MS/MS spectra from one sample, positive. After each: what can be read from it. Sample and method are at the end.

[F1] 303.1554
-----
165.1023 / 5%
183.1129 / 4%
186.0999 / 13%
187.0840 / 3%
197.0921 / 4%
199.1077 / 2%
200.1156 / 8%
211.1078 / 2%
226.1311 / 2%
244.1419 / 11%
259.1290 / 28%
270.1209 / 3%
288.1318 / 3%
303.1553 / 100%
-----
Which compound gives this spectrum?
Likely formula C13H22N2O6 ([M+H]+, ion C13H23N2O6+). Likely class: Carboxylic acids and derivatives. Estimated probability 1.00. Retention 0.8 min.
Ranked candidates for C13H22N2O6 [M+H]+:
CN=C1CC(O)(CO)CC(NC(C(=O)O)C(C)O)=C1OC, p=39%
COC1=C(NCC(C)O)CC(O)(CO)CC1=NCC(=O)O, p=14%
Palythinol, COC1=C(NC(C)CO)CC(O)(CO)CC1=NCC(=O)O, p=10%
none of these, p=37%
Annotated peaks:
165.1023 C9H13N2O+
183.1129 C9H15N2O2+
197.0921 C9H13N2O3+
199.1077 C9H15N2O3+
211.1078 C10H15N2O3+ (C3H8O3 lost)
259.1290 C11H19N2O5+ (C2H4O lost)
303.1553 C13H23N2O6+ (precursor)

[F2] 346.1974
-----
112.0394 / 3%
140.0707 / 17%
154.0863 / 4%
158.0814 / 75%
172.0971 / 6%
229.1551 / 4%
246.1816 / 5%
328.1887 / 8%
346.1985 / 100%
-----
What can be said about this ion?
Likely formula C15H27N3O6 ([M+H]+, ion C15H28N3O6+). Estimated probability 0.99. Retention 0.8 min.
Ranked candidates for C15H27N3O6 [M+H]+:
O=C(O)CCC(=O)NCCCCNCCCNC(=O)CCC(=O)O (in silico), p=22%
none of these, p=78%
Annotated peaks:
112.0394 C5H6NO2+
140.0707 C7H10NO2+
154.0863 C8H12NO2+
158.0814 C7H12NO3+
172.0971 C8H14NO3+
229.1551 C11H21N2O3+
246.1816 C11H24N3O3+
346.1985 C15H28N3O6+ (precursor)

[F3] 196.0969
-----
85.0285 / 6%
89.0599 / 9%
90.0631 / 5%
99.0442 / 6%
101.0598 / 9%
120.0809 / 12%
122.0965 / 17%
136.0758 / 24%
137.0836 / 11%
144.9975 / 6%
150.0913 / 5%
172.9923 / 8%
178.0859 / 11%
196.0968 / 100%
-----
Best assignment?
Composition C10H14NO3+; not identified further. Estimated probability 0.97. Retention 0.9 min.
Annotated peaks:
85.0285 C4H5O2+
89.0599 C4H9O2+
99.0442 C5H7O2+ (C5H7NO lost)
101.0598 C5H9O2+ (C5H5NO lost)
120.0809 C8H10N+ (C2H4O3 lost)
122.0965 C8H12N+ (C2H2O3 lost)
136.0758 C8H10NO+ (C2H4O2 lost)
137.0836 C8H11NO+•
150.0913 C9H12NO+ (CH2O2 lost)
178.0859 C10H12NO2+ (H2O lost)
196.0968 C10H14NO3+ (precursor)

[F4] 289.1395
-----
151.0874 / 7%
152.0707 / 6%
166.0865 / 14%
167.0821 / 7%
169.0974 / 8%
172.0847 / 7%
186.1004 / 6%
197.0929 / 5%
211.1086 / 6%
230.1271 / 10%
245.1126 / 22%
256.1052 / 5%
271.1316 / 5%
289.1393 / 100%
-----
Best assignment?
Likely formula C12H20N2O6 ([M+H]+, ion C12H21N2O6+). Estimated probability 0.97. Retention 1.0 min.
Ranked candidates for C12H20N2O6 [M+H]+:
COC1=C(NC(C(=O)O)C(C)O)CC(O)(CO)CC1=N, p=20%
none of these, p=80%
Annotated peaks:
151.0874 C8H11N2O+
152.0707 C8H10NO2+
166.0865 C9H12NO2+
167.0821 C8H11N2O2+
169.0974 C8H13N2O2+
197.0929 C9H13N2O3+ (C3H8O3 lost)
211.1086 C10H15N2O3+ (C2H6O3 lost)
245.1126 C10H17N2O5+ (C2H4O lost)
256.1052 C11H16N2O5+•
289.1393 C12H21N2O6+ (precursor)

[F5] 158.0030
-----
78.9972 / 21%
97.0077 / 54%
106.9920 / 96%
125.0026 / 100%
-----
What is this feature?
No confident match or formula. Retention 1.0 min.

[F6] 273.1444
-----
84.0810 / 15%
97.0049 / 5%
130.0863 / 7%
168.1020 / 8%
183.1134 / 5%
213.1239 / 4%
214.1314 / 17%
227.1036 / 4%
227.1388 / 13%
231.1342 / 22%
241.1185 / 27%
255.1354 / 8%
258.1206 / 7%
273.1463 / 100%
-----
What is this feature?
Composition C12H21N2O5+; not identified further. Estimated probability 1.00. Retention 1.0 min.
Annotated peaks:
84.0810 C5H10N+
130.0863 C6H12NO2+
168.1020 C9H14NO2+
183.1134 C9H15N2O2+ (C3H6O3 lost)
213.1239 C10H17N2O3+ (C2H4O2 lost)
227.1036 C10H15N2O4+ (C2H6O lost)
227.1388 C11H19N2O3+ (CH2O2 lost)
231.1342 C10H19N2O4+ (C2H2O lost)
241.1185 C11H17N2O4+ (CH4O lost)
258.1206 C11H18N2O5+•
273.1463 C12H21N2O5+ (precursor)

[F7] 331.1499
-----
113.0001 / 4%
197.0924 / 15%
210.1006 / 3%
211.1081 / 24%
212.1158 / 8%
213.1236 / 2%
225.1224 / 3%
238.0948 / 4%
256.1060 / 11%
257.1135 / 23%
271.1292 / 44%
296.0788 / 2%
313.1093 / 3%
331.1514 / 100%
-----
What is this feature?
Likely formula C14H22N2O7 ([M+H]+, ion C14H23N2O7+). Estimated probability 0.94. Retention 1.1 min.
Annotated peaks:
197.0924 C9H13N2O3+
211.1081 C10H15N2O3+
212.1158 C10H16N2O3+•
213.1236 C10H17N2O3+
256.1060 C11H16N2O5+•
257.1135 C11H17N2O5+ (C3H6O2 lost)
271.1292 C12H19N2O5+ (C2H4O2 lost)
331.1514 C14H23N2O7+ (precursor)

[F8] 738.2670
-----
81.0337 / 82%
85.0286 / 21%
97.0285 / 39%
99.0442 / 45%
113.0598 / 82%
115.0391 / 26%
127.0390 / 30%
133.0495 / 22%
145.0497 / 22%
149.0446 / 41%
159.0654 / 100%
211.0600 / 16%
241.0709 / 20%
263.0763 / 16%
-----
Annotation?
Likely formula C27H44O22 ([M+NH4]+, ion C27H48NO22+). Estimated probability 0.81. Retention 1.1 min.
Annotated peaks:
81.0337 C5H5O+
85.0286 C4H5O2+
97.0285 C5H5O2+
99.0442 C5H7O2+
113.0598 C6H9O2+
115.0391 C5H7O3+
127.0390 C6H7O3+
133.0495 C5H9O4+
145.0497 C6H9O4+
149.0446 C5H9O5+
159.0654 C7H11O4+
211.0600 C10H11O5+
241.0709 C11H13O6+
263.0763 C10H15O8+

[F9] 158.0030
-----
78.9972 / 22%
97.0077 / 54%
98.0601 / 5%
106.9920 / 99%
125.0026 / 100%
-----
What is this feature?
Unassigned. Retention 1.2 min.

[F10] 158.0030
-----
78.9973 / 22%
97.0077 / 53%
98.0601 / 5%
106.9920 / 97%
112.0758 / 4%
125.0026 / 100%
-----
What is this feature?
No confident match or formula. Retention 1.3 min.

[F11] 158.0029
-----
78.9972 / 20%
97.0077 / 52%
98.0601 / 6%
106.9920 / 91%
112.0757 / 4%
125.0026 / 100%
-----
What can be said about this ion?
No annotation. Retention 1.4 min.

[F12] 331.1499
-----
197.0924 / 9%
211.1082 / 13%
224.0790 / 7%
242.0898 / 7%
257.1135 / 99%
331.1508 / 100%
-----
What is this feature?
Likely formula C14H22N2O7 ([M+H]+, ion C14H23N2O7+). Estimated probability 0.92. Retention 1.7 min.
Annotated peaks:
197.0924 C9H13N2O3+
211.1082 C10H15N2O3+
257.1135 C11H17N2O5+ (C3H6O2 lost)
331.1508 C14H23N2O7+ (precursor)

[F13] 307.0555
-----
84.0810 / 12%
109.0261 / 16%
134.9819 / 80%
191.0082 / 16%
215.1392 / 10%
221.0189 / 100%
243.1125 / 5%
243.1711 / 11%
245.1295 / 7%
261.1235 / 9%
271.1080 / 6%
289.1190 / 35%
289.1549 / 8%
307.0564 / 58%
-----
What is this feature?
No annotation. Retention 2.3 min.

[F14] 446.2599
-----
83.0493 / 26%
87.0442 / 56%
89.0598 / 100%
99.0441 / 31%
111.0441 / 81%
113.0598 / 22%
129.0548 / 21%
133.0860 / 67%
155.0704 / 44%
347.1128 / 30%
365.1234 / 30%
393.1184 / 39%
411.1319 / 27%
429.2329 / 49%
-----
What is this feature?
Likely formula C18H36O11 ([M+NH4]+, ion C18H40NO11+). Likely class: Organooxygen compounds. Estimated probability 0.97. Retention 3.0 min.
Annotated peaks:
83.0493 C5H7O+
87.0442 C4H7O2+
89.0598 C4H9O2+
99.0441 C5H7O2+
111.0441 C6H7O2+
113.0598 C6H9O2+
129.0548 C6H9O3+
133.0860 C6H13O3+
155.0704 C8H11O3+
429.2329 C18H37O11+ (NH3 lost)

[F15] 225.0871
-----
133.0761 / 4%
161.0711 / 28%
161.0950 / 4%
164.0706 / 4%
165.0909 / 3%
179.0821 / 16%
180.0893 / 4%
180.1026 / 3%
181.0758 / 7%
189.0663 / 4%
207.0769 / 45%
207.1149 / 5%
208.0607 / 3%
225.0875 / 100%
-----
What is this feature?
Likely formula C10H12N2O4 ([M+H]+, ion C10H13N2O4+). Estimated probability 0.93. Retention 3.1 min.
Annotated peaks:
133.0761 C8H9N2+ (C2H4O4 lost)
161.0711 C9H9N2O+ (CH2O2 + H2O lost)
164.0706 C9H10NO2+ (CH3NO2 lost)
179.0821 C9H11N2O2+ (CH2O2 lost)
189.0663 C10H9N2O2+ (2 H2O lost)
207.0769 C10H11N2O3+ (H2O lost)
208.0607 C10H10NO4+ (NH3 lost)
225.0875 C10H13N2O4+ (precursor)

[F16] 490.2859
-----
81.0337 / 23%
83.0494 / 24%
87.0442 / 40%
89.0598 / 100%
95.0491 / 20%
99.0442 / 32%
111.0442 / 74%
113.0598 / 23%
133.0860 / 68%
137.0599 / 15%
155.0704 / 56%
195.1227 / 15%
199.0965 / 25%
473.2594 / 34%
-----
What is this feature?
Likely formula C20H40O12 ([M+NH4]+, ion C20H44NO12+). Estimated probability 0.97. Retention 3.2 min.
Annotated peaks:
81.0337 C5H5O+
83.0494 C5H7O+
87.0442 C4H7O2+
89.0598 C4H9O2+
95.0491 C6H7O+
99.0442 C5H7O2+
111.0442 C6H7O2+
113.0598 C6H9O2+
133.0860 C6H13O3+
137.0599 C8H9O2+
155.0704 C8H11O3+
195.1227 C8H19O5+
199.0965 C10H15O4+
473.2594 C20H41O12+ (NH3 lost)

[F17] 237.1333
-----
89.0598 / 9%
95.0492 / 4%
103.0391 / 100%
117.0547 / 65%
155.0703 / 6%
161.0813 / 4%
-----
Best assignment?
Likely formula C10H20O6 ([M+H]+, ion C10H21O6+). Estimated probability 0.97. Retention 3.5 min.
Annotated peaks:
89.0598 C4H9O2+
95.0492 C6H7O+
103.0391 C4H7O3+
117.0547 C5H9O3+
155.0703 C8H11O3+ (C2H10O3 lost)
161.0813 C7H13O4+ (C3H8O2 lost)

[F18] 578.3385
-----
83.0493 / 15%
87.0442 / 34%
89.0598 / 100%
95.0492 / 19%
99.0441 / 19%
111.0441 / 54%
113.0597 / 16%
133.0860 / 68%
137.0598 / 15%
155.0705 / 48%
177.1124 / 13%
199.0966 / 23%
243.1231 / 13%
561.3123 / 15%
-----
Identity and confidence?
Likely formula C24H48O14 ([M+NH4]+, ion C24H52NO14+). Estimated probability 0.96. Retention 3.7 min.
Annotated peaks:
83.0493 C5H7O+
87.0442 C4H7O2+
89.0598 C4H9O2+
95.0492 C6H7O+
99.0441 C5H7O2+
111.0441 C6H7O2+
113.0597 C6H9O2+
133.0860 C6H13O3+
137.0598 C8H9O2+
155.0705 C8H11O3+
177.1124 C8H17O4+
199.0966 C10H15O4+
243.1231 C12H19O5+
561.3123 C24H49O14+ (NH3 lost)

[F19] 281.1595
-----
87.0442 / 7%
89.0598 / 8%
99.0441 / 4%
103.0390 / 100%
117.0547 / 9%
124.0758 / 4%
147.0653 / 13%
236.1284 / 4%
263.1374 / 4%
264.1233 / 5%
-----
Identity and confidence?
Likely formula C12H24O7 ([M+H]+, ion C12H25O7+). Estimated probability 0.97. Retention 3.9 min.
Annotated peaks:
87.0442 C4H7O2+
89.0598 C4H9O2+
99.0441 C5H7O2+
103.0390 C4H7O3+
117.0547 C5H9O3+
147.0653 C6H11O4+

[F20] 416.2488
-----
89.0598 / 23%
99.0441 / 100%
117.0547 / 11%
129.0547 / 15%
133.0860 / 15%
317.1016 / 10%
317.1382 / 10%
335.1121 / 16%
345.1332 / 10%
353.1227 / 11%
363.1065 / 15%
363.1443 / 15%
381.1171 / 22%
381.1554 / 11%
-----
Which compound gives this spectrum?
Likely formula C17H34O10 ([M+NH4]+, ion C17H38NO10+). Estimated probability 0.92. Retention 3.9 min.
Annotated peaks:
89.0598 C4H9O2+
99.0441 C5H7O2+
117.0547 C5H9O3+
129.0547 C6H9O3+
133.0860 C6H13O3+

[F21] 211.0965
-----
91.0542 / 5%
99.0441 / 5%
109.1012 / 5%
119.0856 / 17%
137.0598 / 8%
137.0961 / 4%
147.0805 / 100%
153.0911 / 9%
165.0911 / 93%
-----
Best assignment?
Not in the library, but it fragments like Hydroxyphenyllactic acid (O=C(O)C(O)Cc1ccc(O)cc1) offset by +28.0313 = +C2H4. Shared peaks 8, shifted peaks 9. So [M+H]+ of C11H14O4. The formula is firmer than the structure. Retention 4.2 min.
Annotated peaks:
91.0542 C7H7+
109.1012 C8H13+
119.0856 C9H11+ (C2H4O4 lost)
137.0598 C8H9O2+ (C3H6O2 lost)
137.0961 C9H13O+ (C2H2O3 lost)
147.0805 C10H11O+ (CH2O2 + H2O lost)
165.0911 C10H13O2+ (CH2O2 lost)

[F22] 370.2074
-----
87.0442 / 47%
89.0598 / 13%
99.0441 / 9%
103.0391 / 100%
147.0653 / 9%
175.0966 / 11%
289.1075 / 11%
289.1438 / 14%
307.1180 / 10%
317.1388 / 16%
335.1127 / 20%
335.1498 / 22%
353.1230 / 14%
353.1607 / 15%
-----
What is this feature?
Likely formula C15H28O9 ([M+NH4]+, ion C15H32NO9+). Estimated probability 0.95. Retention 4.5 min.
Annotated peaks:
87.0442 C4H7O2+
89.0598 C4H9O2+
99.0441 C5H7O2+
103.0391 C4H7O3+
147.0653 C6H11O4+
175.0966 C8H15O4+

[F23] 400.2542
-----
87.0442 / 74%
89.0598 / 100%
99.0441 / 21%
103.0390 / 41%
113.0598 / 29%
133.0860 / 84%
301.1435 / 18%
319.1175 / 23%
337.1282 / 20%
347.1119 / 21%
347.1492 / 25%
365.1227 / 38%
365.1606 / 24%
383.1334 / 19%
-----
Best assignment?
Likely formula C17H34O9 ([M+NH4]+, ion C17H38NO9+). Estimated probability 0.97. Retention 4.5 min.
Annotated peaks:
87.0442 C4H7O2+
89.0598 C4H9O2+
99.0441 C5H7O2+
103.0390 C4H7O3+
113.0598 C6H9O2+
133.0860 C6H13O3+

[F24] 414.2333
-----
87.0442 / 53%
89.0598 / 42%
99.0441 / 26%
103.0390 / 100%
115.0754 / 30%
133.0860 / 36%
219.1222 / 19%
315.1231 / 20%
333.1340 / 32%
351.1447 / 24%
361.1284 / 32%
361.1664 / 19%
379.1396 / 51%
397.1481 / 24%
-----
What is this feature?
Likely formula C17H32O10 ([M+NH4]+, ion C17H36NO10+). Likely class: Carboxylic acids and derivatives. Estimated probability 0.90. Retention 4.7 min.
Annotated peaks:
87.0442 C4H7O2+
89.0598 C4H9O2+
99.0441 C5H7O2+
103.0390 C4H7O3+
115.0754 C6H11O2+
133.0860 C6H13O3+
219.1222 C10H19O5+

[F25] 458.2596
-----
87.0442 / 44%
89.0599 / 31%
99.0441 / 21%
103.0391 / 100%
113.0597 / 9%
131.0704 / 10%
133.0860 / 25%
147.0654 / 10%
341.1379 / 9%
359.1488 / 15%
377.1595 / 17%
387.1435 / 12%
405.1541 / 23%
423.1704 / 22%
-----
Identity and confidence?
Likely formula C19H36O11 ([M+NH4]+, ion C19H40NO11+). Likely class: Carboxylic acids and derivatives. Estimated probability 0.98. Retention 4.9 min.
Annotated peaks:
87.0442 C4H7O2+
89.0599 C4H9O2+
99.0441 C5H7O2+
103.0391 C4H7O3+
113.0597 C6H9O2+
131.0704 C6H11O3+
133.0860 C6H13O3+
147.0654 C6H11O4+

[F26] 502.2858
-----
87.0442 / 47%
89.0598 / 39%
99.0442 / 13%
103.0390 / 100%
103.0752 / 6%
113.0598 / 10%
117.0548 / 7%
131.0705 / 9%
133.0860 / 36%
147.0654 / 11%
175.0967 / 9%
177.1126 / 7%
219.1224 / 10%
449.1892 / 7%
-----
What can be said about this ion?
Likely formula C21H40O12 ([M+NH4]+, ion C21H44NO12+). Estimated probability 0.93. Retention 5.1 min.
Annotated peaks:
87.0442 C4H7O2+
89.0598 C4H9O2+
99.0442 C5H7O2+
103.0390 C4H7O3+
103.0752 C5H11O2+
113.0598 C6H9O2+
117.0548 C5H9O3+
131.0705 C6H11O3+
133.0860 C6H13O3+
147.0654 C6H11O4+
175.0967 C8H15O4+
177.1126 C8H17O4+
219.1224 C10H19O5+

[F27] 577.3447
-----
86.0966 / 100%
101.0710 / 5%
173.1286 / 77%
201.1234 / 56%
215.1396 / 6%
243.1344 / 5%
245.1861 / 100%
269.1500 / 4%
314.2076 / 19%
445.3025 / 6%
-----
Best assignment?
Likely formula C26H48N4O10 ([M+H]+, ion C26H49N4O10+). Estimated probability 0.94. Retention 5.3 min.
Annotated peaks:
86.0966 C5H12N+
101.0710 C4H9N2O+
173.1286 C8H17N2O2+
201.1234 C9H17N2O3+
215.1396 C10H19N2O3+
243.1344 C11H19N2O4+
245.1861 C12H25N2O3+
269.1500 C13H21N2O4+
314.2076 C15H28N3O4+
445.3025 C21H41N4O6+

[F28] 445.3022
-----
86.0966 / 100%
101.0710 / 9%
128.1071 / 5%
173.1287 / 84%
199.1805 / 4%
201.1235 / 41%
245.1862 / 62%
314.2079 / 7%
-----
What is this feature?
Likely formula C21H40N4O6 ([M+H]+, ion C21H41N4O6+). Estimated probability 0.99. Retention 5.5 min.
Annotated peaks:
86.0966 C5H12N+
101.0710 C4H9N2O+
128.1071 C7H14NO+
173.1287 C8H17N2O2+
199.1805 C11H23N2O+
201.1235 C9H17N2O3+
245.1862 C12H25N2O3+
314.2079 C15H28N3O4+

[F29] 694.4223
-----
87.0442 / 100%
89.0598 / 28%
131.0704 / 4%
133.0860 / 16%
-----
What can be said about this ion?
Likely formula C30H60O16 ([M+NH4]+, ion C30H64NO16+). Estimated probability 0.98. Retention 5.6 min.
Ranked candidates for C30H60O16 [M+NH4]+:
CC(=O)OCCOCCOCCOCCOCCOCCOCCOCCOCCOCCOCCOCCOCCOCCO (in silico), p=18%
none of these, p=82%
Annotated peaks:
87.0442 C4H7O2+
89.0598 C4H9O2+
131.0704 C6H11O3+
133.0860 C6H13O3+

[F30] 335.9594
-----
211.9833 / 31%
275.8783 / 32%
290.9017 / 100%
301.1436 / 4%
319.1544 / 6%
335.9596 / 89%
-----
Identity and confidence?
Composition C11H16Br2NO+; not identified further. Estimated probability 0.97. Retention 5.7 min.
Annotated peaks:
211.9833 C9H9BrO+•
275.8783 C8H6Br2O+•
290.9017 C9H9Br2O+ (C2H7N lost)
335.9596 C11H16Br2NO+ (precursor)

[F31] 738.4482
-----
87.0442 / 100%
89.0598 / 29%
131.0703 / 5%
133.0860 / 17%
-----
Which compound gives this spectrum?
Likely formula C32H64O17 ([M+NH4]+, ion C32H68NO17+). Estimated probability 0.96. Retention 5.7 min.
Ranked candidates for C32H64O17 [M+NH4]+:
CC(=O)OCCOCCOCCOCCOCCOCCOCCOCCOCCOCCOCCOCCOCCOCCOCCO, p=44%
none of these, p=56%
Annotated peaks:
87.0442 C4H7O2+
89.0598 C4H9O2+
131.0703 C6H11O3+
133.0860 C6H13O3+

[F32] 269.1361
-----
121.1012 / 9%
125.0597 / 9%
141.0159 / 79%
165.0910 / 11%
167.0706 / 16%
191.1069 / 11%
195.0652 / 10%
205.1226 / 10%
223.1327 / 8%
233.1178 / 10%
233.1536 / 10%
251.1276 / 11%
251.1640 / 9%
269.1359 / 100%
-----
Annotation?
Likely formula C12H22O5 ([M+Na]+, ion C12H22NaO5+). Another ion of the same compound would help confirm this. Estimated probability 0.92. Retention 6.6 min.
Annotated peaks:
121.1012 C9H13+
125.0597 C7H9O2+
141.0159 C4H6NaO4+
165.0910 C10H13O2+
167.0706 C9H11O3+
191.1069 C12H15O2+ (H7NaO3 lost)
269.1359 C12H22NaO5+ (precursor)

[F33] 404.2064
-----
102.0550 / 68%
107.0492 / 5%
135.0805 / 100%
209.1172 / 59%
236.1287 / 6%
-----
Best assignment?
Likely formula C22H29NO6 ([M+H]+, ion C22H30NO6+). Likely class: Benzene and substituted derivatives. Estimated probability 0.94. Retention 6.7 min.
Annotated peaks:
102.0550 C4H8NO2+
107.0492 C7H7O+
135.0805 C9H11O+
209.1172 C12H17O3+
236.1287 C13H18NO3+

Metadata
Source given for the study: environmental samples
Acquired on: Q Exactive
Study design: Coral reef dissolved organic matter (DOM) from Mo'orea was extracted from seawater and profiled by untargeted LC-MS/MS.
Method: Q Exactive LC-MS/MS, PPL extract
Material: seawater DOM (PPL extract)
Setting: coral reef, Mo'orea
Dataset: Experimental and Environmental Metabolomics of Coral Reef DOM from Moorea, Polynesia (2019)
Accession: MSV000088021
